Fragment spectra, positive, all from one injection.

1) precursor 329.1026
122.035:2 177.057:4 268.072:6 271.063:4 283.058:4[C16H11O5+ loss of C2H6O] 284.060:2 285.073:4[C16H13O5+ loss of C2H4O] 286.079:3 297.037:2 297.077:3[C17H13O5+ loss of CH4O] 299.054:21[C16H11O6+ loss of C2H6] 313.069:5[C17H13O6+ loss of CH4] 314.080:5 329.102:100[C18H17O6+ precursor]
Ion C18H17O6+, likely [M+H]+ of C18H16O6; structure open. Class: Flavonoids. RT 4.1 min.
Ranked candidates for C18H16O6 [M+H]+: 4'-Hydroxy-5,6,7-trimethoxyflavone, COc1cc2oc(-c3ccc(O)cc3)cc(=O)c2c(OC)c1OC: 0.33; 5-hydroxy-3,7-dimethoxy-2-(3-methoxyphenyl)chromen-4-one, COc1cccc(-c2oc3cc(OC)cc(O)c3c(=O)c2OC)c1: 0.08; 6-hydroxy-2-(2,3,4-trimethoxyphenyl)chromen-4-one, COc1ccc(-c2cc(=O)c3cc(O)ccc3o2)c(OC)c1OC: 0.07; 7-hydroxy-2-(2,3,4-trimethoxyphenyl)chromen-4-one, COc1ccc(-c2cc(=O)c3ccc(O)cc3o2)c(OC)c1OC: 0.03; 2-(3-hydroxyphenyl)-5,6,7-trimethoxychromen-4-one, COc1cc2oc(-c3cccc(O)c3)cc(=O)c2c(OC)c1OC: 0.03; something else: 0.46

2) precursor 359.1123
107.085:4[C8H11+] 121.097:4 164.931:4 268.051:5 286.047:4 298.083:30 326.077:26 328.071:5 329.065:18[C17H13O7+ loss of C2H6] 343.078:4[C18H15O7+ loss of CH4] 344.039:5 344.087:11 357.138:5 359.112:100[C19H19O7+ precursor]
Ion C19H19O7+, likely [M+H]+ of C19H18O7; structure open. Class: Flavonoids. RT 4.1 min.

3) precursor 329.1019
153.017:2[C7H5O4+] 268.073:6 271.060:3[C15H11O5+ loss of C3H6O] 283.060:6[C16H11O5+ loss of C2H6O] 285.074:6[C16H13O5+ loss of C2H4O] 295.056:3[C17H11O5+ loss of CH6O] 296.066:3 299.055:13[C16H11O6+ loss of C2H6] 300.058:3 313.061:3 314.079:4 315.080:2 327.172:2 329.101:100[C18H17O6+ precursor]
Ion C18H17O6+, likely [M+H]+ of C18H16O6; structure open. Class: Flavonoids. RT 4.1 min.
Ranked candidates for C18H16O6 [M+H]+: 6-hydroxy-2-(2,3,4-trimethoxyphenyl)chromen-4-one, COc1ccc(-c2cc(=O)c3cc(O)ccc3o2)c(OC)c1OC: 0.09; 4'-Hydroxy-5,6,7-trimethoxyflavone, COc1cc2oc(-c3ccc(O)cc3)cc(=O)c2c(OC)c1OC: 0.08; 7-hydroxy-2-(2,3,4-trimethoxyphenyl)chromen-4-one, COc1ccc(-c2cc(=O)c3ccc(O)cc3o2)c(OC)c1OC: 0.07; 2-(2-hydroxyphenyl)-5,6,7-trimethoxychromen-4-one, COc1cc2oc(-c3ccccc3O)cc(=O)c2c(OC)c1OC: 0.05; something else: 0.71

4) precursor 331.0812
133.078:2 168.009:3 169.999:3 235.044:3 273.029:3 281.914:3 300.012:3 301.036:7[C15H9O7+ loss of C2H6] 316.057:33 317.048:5 324.837:5 329.098:3 329.191:23 331.080:100[C17H15O7+ precursor]
Ion formula C17H15O7+; adduct and structure open. Class: Flavonoids. RT 4.2 min.

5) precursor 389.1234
169.013:4[C7H5O5+] 177.057:3 197.004:4 331.082:3[C17H15O7+ loss of C3H6O] 341.068:5 359.074:22[C18H15O8+ loss of C2H6] 360.073:4 373.149:3 374.098:8 374.161:4 375.101:2 386.675:3 387.215:4 389.123:100[C20H21O8+ precursor]
Ion C20H21O8+, likely [M+H]+ of C20H20O8; structure open. Class: Flavonoids. RT 4.4 min.
Ranked candidates for C20H20O8 [M+H]+: UNII-8YB4C23QVN, COc1ccc(-c2cc(=O)c3c(OC)c(OC)c(O)c(OC)c3o2)cc1OC: 0.19; 5-Demethylnobiletin, COc1ccc(-c2cc(=O)c3c(O)c(OC)c(OC)c(OC)c3o2)cc1OC: 0.10; something else: 0.71

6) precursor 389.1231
149.134:1 177.054:2[C10H9O3+] 197.007:2[C8H5O6+] 215.029:2 313.064:2 341.069:2 342.068:1 344.050:3 359.075:30[C18H15O8+ loss of C2H6] 360.081:4 374.098:10 374.135:1 375.107:3[C19H19O8+ loss of CH2] 389.123:100[C20H21O8+ precursor]
Ion C20H21O8+, likely [M+H]+ of C20H20O8; structure open. Class: Flavonoids. RT 4.4 min.

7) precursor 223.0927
151.096:5[C6H15O4+ loss of C4HNa] 156.865:3 223.093:100[C10H16NaO4+ precursor]
Ion C10H16NaO4+, likely [M+Na]+ of C10H16O4; structure open. This ion alone may not settle the call. RT 4.5 min.

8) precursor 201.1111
81.032:2 81.069:12[C6H9+] 109.064:31[C7H9O+ loss of C3H8O3] 110.071:7 113.058:1 134.974:2 137.058:2 141.090:100[C8H13O2+ loss of C2H4O2] 142.097:8 162.000:2 169.085:71[C9H13O3+ loss of CH4O] 170.092:13 187.094:26 188.090:2
Ion C10H17O4+, likely [M+H]+ of C10H16O4; structure open. RT 4.5 min.
Ranked candidates for C10H16O4 [M+H]+: dimethyl cyclohexanedicarboxylate, COC(=O)C1CCC(C(=O)OC)CC1: 0.21; dimethyl cyclohexane-1,1-dicarboxylate, COC(=O)C1(C(=O)OC)CCCCC1: 0.08; dimethyl (1R,2R)-cyclohexane-1,2-dicarboxylate, COC(=O)C1CCCCC1C(=O)OC: 0.04; dimethyl 3-methylcyclopentane-1,1-dicarboxylate, COC(=O)C1(C(=O)OC)CCC(C)C1: 0.04; something else: 0.63

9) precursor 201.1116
81.047:3 81.072:17 82.074:2 85.066:4 109.066:37[C7H9O+ loss of C3H8O3] 141.091:100[C8H13O2+ loss of C2H4O2] 142.096:6 169.086:70[C9H13O3+ loss of CH4O] 170.084:2 177.965:3 187.095:23[C9H15O4+ loss of CH2] 188.099:5 189.052:2 201.112:11[C10H17O4+ precursor]
Ion C10H17O4+, likely [M+H]+ of C10H16O4; structure open. RT 4.6 min.
Ranked candidates for C10H16O4 [M+H]+: dimethyl cyclohexanedicarboxylate, COC(=O)C1CCC(C(=O)OC)CC1: 0.21; dimethyl cyclohexane-1,1-dicarboxylate, COC(=O)C1(C(=O)OC)CCCCC1: 0.08; dimethyl (1R,2R)-cyclohexane-1,2-dicarboxylate, COC(=O)C1CCCCC1C(=O)OC: 0.04; dimethyl 3-methylcyclopentane-1,1-dicarboxylate, COC(=O)C1(C(=O)OC)CCC(C)C1: 0.04; something else: 0.63

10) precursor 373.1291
196.037:6 211.060:14[C10H11O5+] 297.073:5[C17H13O5+ loss of C3H8O2] 311.095:8 313.058:5 327.049:6 327.084:10[C18H15O6+ loss of C2H6O] 329.100:10[C18H17O6+ loss of C2H4O] 340.094:6 343.077:25[C18H15O7+ loss of C2H6] 344.088:6 357.094:11[C19H17O7+ loss of CH4] 358.099:9 373.128:100[C20H21O7+ precursor]
Ion C20H21O7+, likely [M+H]+ of C20H20O7; structure open. RT 4.9 min.

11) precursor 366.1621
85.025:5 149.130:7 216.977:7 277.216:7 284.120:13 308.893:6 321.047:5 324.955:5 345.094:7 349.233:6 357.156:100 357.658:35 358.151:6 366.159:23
Unassigned. RT 5.0 min.

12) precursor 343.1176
281.081:3[C17H13O4+ loss of C2H6O2] 282.087:4 285.076:5[C16H13O5+ loss of C3H6O] 297.075:6[C17H13O5+ loss of C2H6O] 298.079:2 299.091:6[C17H15O5+ loss of C2H4O] 309.075:3[C18H13O5+ loss of CH6O] 310.082:2 311.092:2[C18H15O5+ loss of CH4O] 313.070:17[C17H13O6+ loss of C2H6] 314.074:3 327.085:5[C18H15O6+ loss of CH4] 328.093:5 343.118:100[C19H19O6+ precursor]
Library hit: Scutellarein tetramethyl ether; C19H18O6; [M+H]+; COc1ccc(-c2cc(=O)c3c(OC)c(OC)c(OC)cc3o2)cc1. Class: Phenylpropanoids and polyketides > Flavonoids. RT 5.3 min.

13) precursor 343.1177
281.083:2[C17H13O4+ loss of C2H6O2] 282.088:3 285.076:2[C16H13O5+ loss of C3H6O] 297.075:4[C17H13O5+ loss of C2H6O] 299.091:4[C17H15O5+ loss of C2H4O] 300.092:1 309.075:1[C18H13O5+ loss of CH6O] 310.085:1 313.071:11[C17H13O6+ loss of C2H6] 314.071:2 327.085:4[C18H15O6+ loss of CH4] 328.090:4 329.094:1 343.117:100[C19H19O6+ precursor]
Ion formula C19H19O6+; adduct and structure open. Class: Flavonoids. RT 5.3 min.

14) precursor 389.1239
165.053:8[C9H9O3+] 225.055:5[C14H9O3+] 301.036:6[C15H9O7+ loss of C5H12O] 313.071:22[C17H13O6+ loss of C3H8O2] 327.079:8 328.089:16 331.081:47[C17H15O7+ loss of C3H6O] 341.063:7[C18H13O7+ loss of C2H8O] 355.073:6 356.087:23 359.072:7[C18H15O8+ loss of C2H6] 374.099:19 375.109:6[C19H19O8+ loss of CH2] 389.124:100[C20H21O8+ precursor]
[M+H]+ of C20H20O8: Artemetin, COc1ccc(-c2oc3cc(OC)c(OC)c(O)c3c(=O)c2OC)cc1OC, or an isomer much like it. RT 5.3 min.
Ranked candidates for C20H20O8 [M+H]+: Artemetin, COc1ccc(-c2oc3cc(OC)c(OC)c(O)c3c(=O)c2OC)cc1OC: 0.46; 7-Hydroxy-3,5,6,3',4'-pentamethoxyflavone, COc1ccc(-c2oc3cc(O)c(OC)c(OC)c3c(=O)c2OC)cc1OC: 0.03; something else: 0.51

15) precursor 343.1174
133.064:7[C9H9O+] 145.054:8 150.029:8 282.100:7 297.077:21[C17H13O5+ loss of C2H6O] 299.084:9 301.071:6[C16H13O6+ loss of C3H6] 309.072:9[C18H13O5+ loss of CH6O] 311.054:8 313.068:38[C17H13O6+ loss of C2H6] 315.134:7 327.086:10[C18H15O6+ loss of CH4] 328.091:43 343.115:100[C19H19O6+ precursor]
Ion C19H19O6+, likely [M+H]+ of C19H18O6; structure open. RT 5.4 min.

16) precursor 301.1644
107.086:47[C8H11+] 108.087:10 135.081:68[C9H11O+] 163.075:66[C10H11O2+] 167.106:17[C10H15O2+] 181.123:99[C11H17O2+] 191.112:11 195.103:47 209.116:55[C12H17O3+ loss of C3H8O3] 227.128:10[C12H19O4+ loss of C3H6O2] 241.142:100[C13H21O4+ loss of C2H4O2] 242.153:11 269.137:72[C14H21O5+ loss of CH4O] 270.146:19
Ion C15H25O6+, likely [M+H]+ of C15H24O6; structure open. RT 5.7 min.

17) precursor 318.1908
97.066:6[C6H9O+] 107.086:8[C8H11+] 135.078:34[C9H11O+] 163.046:5 163.075:40[C10H11O2+] 167.103:7 181.124:37 195.094:10 209.114:10 241.142:27[C13H21O4+ loss of C2H7NO2] 242.149:12 256.126:6 269.140:100[C14H21O5+ loss of CH7NO] 270.138:13
Ion C15H28NO6+, likely [M+NH4]+ of C15H24O6; structure open. RT 5.7 min.

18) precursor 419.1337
185.978:3 299.059:3 303.050:6[C15H11O7+] 304.057:4 328.053:8 331.044:5[C16H11O8+ loss of C5H12O] 346.064:7 361.094:16[C18H17O8+ loss of C3H6O] 374.064:5 386.102:5 389.088:47[C19H17O9+ loss of C2H6] 390.089:8 404.113:20 419.133:100[C21H23O9+ precursor]
Ion C21H23O9+, likely [M+H]+ of C21H22O9; structure open. RT 5.7 min.

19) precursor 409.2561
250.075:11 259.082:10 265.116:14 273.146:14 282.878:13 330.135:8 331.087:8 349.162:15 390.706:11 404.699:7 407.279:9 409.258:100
No confident match or formula. RT 5.8 min.

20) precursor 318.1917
111.045:9 135.080:53[C9H11O+] 163.074:48[C10H11O2+] 181.124:32 182.121:12 195.093:17 209.114:24[C12H17O3+] 210.118:11 227.129:8 241.141:22[C13H21O4+ loss of C2H7NO2] 242.132:10 269.139:100[C14H21O5+ loss of CH7NO] 269.176:10 270.141:9
Ion C15H28NO6+, likely [M+NH4]+ of C15H24O6; structure open. RT 5.8 min.

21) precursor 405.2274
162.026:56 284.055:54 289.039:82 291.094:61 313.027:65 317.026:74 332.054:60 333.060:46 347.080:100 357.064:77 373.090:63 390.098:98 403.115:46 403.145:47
No annotation. RT 6.0 min.

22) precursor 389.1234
165.055:5[C9H9O3+] 197.006:11[C8H5O6+] 316.056:11 328.099:7 331.079:8[C17H15O7+ loss of C3H6O] 341.065:27[C18H13O7+ loss of C2H8O] 343.046:11 355.078:4[C19H15O7+ loss of CH6O] 356.094:6 359.077:63[C18H15O8+ loss of C2H6] 360.077:7 373.090:10[C19H17O8+ loss of CH4] 374.099:15 389.123:100[C20H21O8+ precursor]
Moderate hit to 5-Demethylnobiletin, COc1ccc(-c2cc(=O)c3c(O)c(OC)c(OC)c(OC)c3o2)cc1OC; C20H20O8 as [M+H]+. The formula is firmer than the structure. Belongs to Phenylpropanoids and polyketides > Flavonoids. RT 6.0 min.

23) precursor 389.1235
169.011:2[C7H5O5+] 197.008:4[C8H5O6+] 316.058:2 326.042:1 331.082:2[C17H15O7+ loss of C3H6O] 341.066:7[C18H13O7+ loss of C2H8O] 343.046:2 344.054:2 356.087:2 359.076:22[C18H15O8+ loss of C2H6] 360.079:3 373.089:2[C19H17O8+ loss of CH4] 374.099:4 389.123:100[C20H21O8+ precursor]
C20H20O8, seen as [M+H]+. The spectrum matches 5-Demethylnobiletin, COc1ccc(-c2cc(=O)c3c(O)c(OC)c(OC)c(OC)c3o2)cc1OC (MSI level 2). Class: Phenylpropanoids and polyketides / Flavonoids. RT 6.0 min.

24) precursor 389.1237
169.012:1[C7H5O5+] 197.007:2[C8H5O6+] 227.052:1 316.056:1 331.080:1[C17H15O7+ loss of C3H6O] 341.067:6[C18H13O7+ loss of C2H8O] 343.047:1 344.051:1 356.089:2 359.076:20[C18H15O8+ loss of C2H6] 360.079:3 373.093:1[C19H17O8+ loss of CH4] 374.100:5 389.124:100[C20H21O8+ precursor]
Level 2: 5-Demethylnobiletin | C20H20O8 | [M+H]+ | COc1ccc(-c2cc(=O)c3c(O)c(OC)c(OC)c(OC)c3o2)cc1OC. (Flavonoids). RT 6.0 min.

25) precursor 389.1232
169.012:2[C7H5O5+] 197.007:1[C8H5O6+] 316.054:1 341.066:6[C18H13O7+ loss of C2H8O] 342.069:2 343.048:1 344.054:1 356.092:2 359.076:19[C18H15O8+ loss of C2H6] 360.079:3 373.090:2[C19H17O8+ loss of CH4] 374.099:3 375.101:1 389.124:100[C20H21O8+ precursor]
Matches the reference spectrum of 5-Demethylnobiletin. Formula C20H20O8, ion [M+H]+, structure COc1ccc(-c2cc(=O)c3c(O)c(OC)c(OC)c(OC)c3o2)cc1OC. Class: Flavonoids. RT 6.1 min.

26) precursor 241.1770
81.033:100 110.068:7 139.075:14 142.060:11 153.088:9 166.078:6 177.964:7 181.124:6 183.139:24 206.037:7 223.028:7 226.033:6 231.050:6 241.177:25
Unassigned. RT 6.1 min.

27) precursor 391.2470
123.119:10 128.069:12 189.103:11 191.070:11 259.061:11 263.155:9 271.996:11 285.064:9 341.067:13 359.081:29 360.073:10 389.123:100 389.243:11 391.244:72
Unassigned. RT 6.2 min.

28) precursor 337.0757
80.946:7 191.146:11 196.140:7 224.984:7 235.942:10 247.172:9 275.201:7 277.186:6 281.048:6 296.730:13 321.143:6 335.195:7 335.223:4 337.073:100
Unassigned. RT 6.6 min.

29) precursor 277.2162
79.056:3 93.070:4[C7H9+] 95.089:3 107.085:5[C8H11+] 119.083:2 121.101:10[C9H13+] 133.102:4[C10H13+] 135.116:21[C10H15+] 147.111:3 149.132:6[C11H17+] 207.138:3[C13H19O2+ loss of C5H10] 209.150:3 259.209:3 277.216:100[C18H29O2+ precursor]
Ion formula C18H29O2+; adduct and structure open. Class: Fatty Acyls. RT 6.9 min.

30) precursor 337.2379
95.050:13[C6H7O+] 109.065:8[C7H9O+] 113.060:34[C6H9O2+] 135.080:15[C9H11O+] 217.155:10 273.188:26 274.190:19 275.204:7 291.196:100[C18H27O3+ loss of C2H6O] 292.198:23 293.199:5 319.226:27[C20H31O3+ loss of H2O] 320.234:7 337.240:14[C20H33O4+ precursor]
Ion formula C20H33O4+; adduct and structure open. Class: Fatty Acyls. RT 7.2 min.

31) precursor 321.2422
105.073:24 107.087:27 115.075:14[C6H11O2+] 117.071:19[C9H9+] 133.100:23[C10H13+] 147.109:13 149.096:16[C10H13O+] 185.128:23 217.141:15 218.151:13 257.196:17 275.199:100[C18H27O2+ loss of C2H6O] 303.230:28[C20H31O2+ loss of H2O] 321.238:16[C20H33O3+ precursor]
Ion formula C20H33O3+; adduct and structure open. RT 7.5 min.

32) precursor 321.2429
107.086:22[C8H11+] 135.116:9[C10H15+] 145.101:12[C11H13+] 149.094:13 173.135:9 199.138:10 217.141:19 219.173:11[C15H23O+] 257.188:15[C18H25O+ loss of C2H8O2] 275.200:100[C18H27O2+ loss of C2H6O] 293.218:9 303.230:17[C20H31O2+ loss of H2O] 319.396:9 321.244:74[C20H33O3+ precursor]
Ion formula C20H33O3+; adduct and structure open. RT 7.5 min.

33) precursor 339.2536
129.067:19 171.118:20[C13H15+] 195.136:25[C12H19O2+] 235.166:23[C15H23O2+] 257.189:23[C18H25O+ loss of C2H10O3] 263.200:33[C17H27O2+ loss of C3H8O2] 275.200:100[C18H27O2+ loss of C2H8O2] 276.199:31 293.215:23 303.230:34[C20H31O2+ loss of 2 H2O] 309.241:41[C19H33O3+ loss of CH2O] 321.244:25[C20H33O3+ loss of H2O] 337.102:43 339.253:45
Ion formula C20H35O4+; adduct and structure open. RT 7.8 min.

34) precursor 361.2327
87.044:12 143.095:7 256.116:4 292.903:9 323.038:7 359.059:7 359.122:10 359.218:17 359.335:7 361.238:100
No confident match or formula. RT 7.9 min.

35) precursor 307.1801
119.091:3 146.106:6 148.062:3 161.101:3 161.133:37[C12H17+] 162.134:6 176.099:2 221.937:2 246.067:3 265.013:4 274.184:3 275.187:3 299.076:4 307.179:100[C20H23N2O+ precursor]
Ion formula C20H23N2O+; adduct and structure open. Class: Diazanaphthalenes. RT 8.3 min.

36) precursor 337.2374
105.068:11[C8H9+] 107.071:15[C4H11O3+] 147.074:9 147.119:13 153.111:12 159.006:10 169.116:9 177.128:9[C12H17O+] 195.137:15[C12H19O2+] 223.135:15 278.099:12 291.194:100[C18H27O3+ loss of C2H6O] 292.201:63 319.221:18
Ion formula C20H33O4+; adduct and structure open. RT 8.4 min.

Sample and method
Sample origin: Citrus sinensis
MS platform: maXis 4G
Extract: ethanol (100%)
Material: leaf
Study: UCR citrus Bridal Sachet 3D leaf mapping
